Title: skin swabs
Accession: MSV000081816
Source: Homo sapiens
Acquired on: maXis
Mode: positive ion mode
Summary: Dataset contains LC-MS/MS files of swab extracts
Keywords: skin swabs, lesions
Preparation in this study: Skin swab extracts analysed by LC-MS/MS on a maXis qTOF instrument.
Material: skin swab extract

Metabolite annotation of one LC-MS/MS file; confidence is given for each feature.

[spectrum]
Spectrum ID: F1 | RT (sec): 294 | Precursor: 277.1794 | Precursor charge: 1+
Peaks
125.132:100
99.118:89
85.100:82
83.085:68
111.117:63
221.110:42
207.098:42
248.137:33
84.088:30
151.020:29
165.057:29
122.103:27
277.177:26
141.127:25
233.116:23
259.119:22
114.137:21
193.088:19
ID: The ion is C17H25O3+. Confidence 0.93.
Candidates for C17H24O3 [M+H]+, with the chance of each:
  16% cyclandelate, CC1CC(OC(=O)C(O)c2ccccc2)CC(C)(C)C1
  84% other
Fragment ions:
  83.085 C6H11+
  85.100 C6H13+
  99.118 C7H15+
  111.117 C8H15+
  125.132 C9H17+
  141.127 C9H17O+
  193.088 C11H13O3+
  233.116 C14H17O3+
  277.177 C17H25O3+ precursor

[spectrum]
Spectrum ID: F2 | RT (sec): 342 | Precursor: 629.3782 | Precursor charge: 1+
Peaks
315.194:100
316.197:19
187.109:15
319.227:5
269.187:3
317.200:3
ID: The ion is C40H53O6+. Likely class: Prenol lipids. Confidence 0.96.
Fragment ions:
  187.109 C13H15O+
  315.194 C20H27O3+
  319.227 C20H31O3+

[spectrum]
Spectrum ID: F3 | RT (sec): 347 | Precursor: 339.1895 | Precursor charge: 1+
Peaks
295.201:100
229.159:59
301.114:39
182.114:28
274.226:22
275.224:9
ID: The ion is C20H28NaO3+. Another ion of the same compound would help confirm this. Confidence 0.92.
Fragment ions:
  229.159 C16H21O+
  295.201 C19H28NaO+

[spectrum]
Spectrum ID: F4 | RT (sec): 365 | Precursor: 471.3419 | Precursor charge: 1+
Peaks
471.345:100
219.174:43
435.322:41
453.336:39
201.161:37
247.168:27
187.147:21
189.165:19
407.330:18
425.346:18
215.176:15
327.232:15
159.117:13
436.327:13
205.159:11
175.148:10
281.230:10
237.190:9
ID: The ion is C30H47O4+. Likely class: Prenol lipids. Confidence 1.00.
Fragment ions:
  159.117 C12H15+
  175.148 C13H19+
  187.147 C14H19+
  189.165 C14H21+
  201.161 C15H21+
  205.159 C14H21O+
  219.174 C15H23O+
  247.168 C16H23O2+
  327.232 C22H31O2+
  407.330 C29H43O+
  425.346 C29H45O2+
  435.322 C30H43O2+
  453.336 C30H45O3+
  471.345 C30H47O4+ precursor

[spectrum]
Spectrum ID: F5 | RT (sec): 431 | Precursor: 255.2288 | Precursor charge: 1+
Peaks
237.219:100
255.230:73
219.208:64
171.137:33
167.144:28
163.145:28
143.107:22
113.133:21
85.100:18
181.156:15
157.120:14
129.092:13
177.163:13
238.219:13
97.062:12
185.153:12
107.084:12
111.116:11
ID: The ion is C16H31O2+. Confidence 1.00.
Fragment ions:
  85.100 C6H13+
  107.084 C8H11+
  111.116 C8H15+
  113.133 C8H17+
  129.092 C7H13O2+
  143.107 C8H15O2+
  167.144 C11H19O+
  171.137 C10H19O2+
  177.163 C13H21+
  185.153 C11H21O2+
  219.208 C16H27+
  237.219 C16H29O+
  255.230 C16H31O2+ precursor

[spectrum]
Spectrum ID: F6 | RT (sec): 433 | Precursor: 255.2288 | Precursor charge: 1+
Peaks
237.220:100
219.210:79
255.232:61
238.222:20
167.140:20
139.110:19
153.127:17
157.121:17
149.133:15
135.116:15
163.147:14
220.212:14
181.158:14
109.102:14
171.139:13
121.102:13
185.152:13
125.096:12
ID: The ion is C16H31O2+. Confidence 1.00.
Fragment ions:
  109.102 C8H13+
  121.102 C9H13+
  125.096 C8H13O+
  135.116 C10H15+
  139.110 C9H15O+
  153.127 C10H17O+
  157.121 C9H17O2+
  171.139 C10H19O2+
  181.158 C12H21O+
  185.152 C11H21O2+
  219.210 C16H27+
  237.220 C16H29O+
  255.232 C16H31O2+ precursor

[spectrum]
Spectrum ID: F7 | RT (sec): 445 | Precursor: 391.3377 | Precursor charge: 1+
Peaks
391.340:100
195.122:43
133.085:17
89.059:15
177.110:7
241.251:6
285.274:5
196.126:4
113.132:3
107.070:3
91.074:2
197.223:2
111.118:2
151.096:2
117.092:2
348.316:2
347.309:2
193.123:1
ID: Ion C22H47O5+, likely [M+H]+ of C22H46O5; structure open. Likely class: Organooxygen compounds. Confidence 0.96.
Candidates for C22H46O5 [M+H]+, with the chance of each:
  48% 2-[2-[2-(2-tetradecoxyethoxy)ethoxy]ethoxy]ethanol, CCCCCCCCCCCCCCOCCOCCOCCOCCO
  52% other
Fragment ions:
  91.074 C4H11O2+
  107.070 C4H11O3+
  111.118 C8H15+
  113.132 C8H17+
  151.096 C6H15O4+
  195.122 C8H19O5+
  241.251 C16H33O+
  391.340 C22H47O5+ precursor

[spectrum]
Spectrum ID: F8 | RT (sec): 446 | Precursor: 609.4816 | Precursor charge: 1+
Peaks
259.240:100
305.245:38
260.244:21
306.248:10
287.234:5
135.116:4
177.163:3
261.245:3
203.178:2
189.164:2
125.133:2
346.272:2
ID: The ion is C40H65O4+. Confidence 0.95.
Candidates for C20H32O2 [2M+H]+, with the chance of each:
  30% 8(14)-Abietenic acid, CC(C)C1C=C2CCC3C(C)(C(=O)O)CCCC3(C)C2CC1
  11% Dihydroisopimaric acid, CCC1(C)CCC2C(=CCC3C(C)(C(=O)O)CCCC23C)C1
  7% CC(C)C1CCC2(C)C(CCC3C4(C)CCCC32OC4=O)C1
  52% other
Fragment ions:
  135.116 C10H15+
  259.240 C19H31+
  287.234 C20H31O+
  305.245 C20H33O2+

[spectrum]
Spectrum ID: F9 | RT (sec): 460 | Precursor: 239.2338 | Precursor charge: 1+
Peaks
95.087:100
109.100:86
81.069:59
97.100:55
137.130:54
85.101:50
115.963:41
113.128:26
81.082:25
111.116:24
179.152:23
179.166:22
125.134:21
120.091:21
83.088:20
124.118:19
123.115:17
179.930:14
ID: The ion is C16H31O+. Likely class: Fatty Acyls. Confidence 1.00.
Fragment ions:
  81.069 C6H9+
  85.101 C6H13+
  95.087 C7H11+
  97.100 C7H13+
  109.100 C8H13+
  111.116 C8H15+
  123.115 C9H15+
  125.134 C9H17+
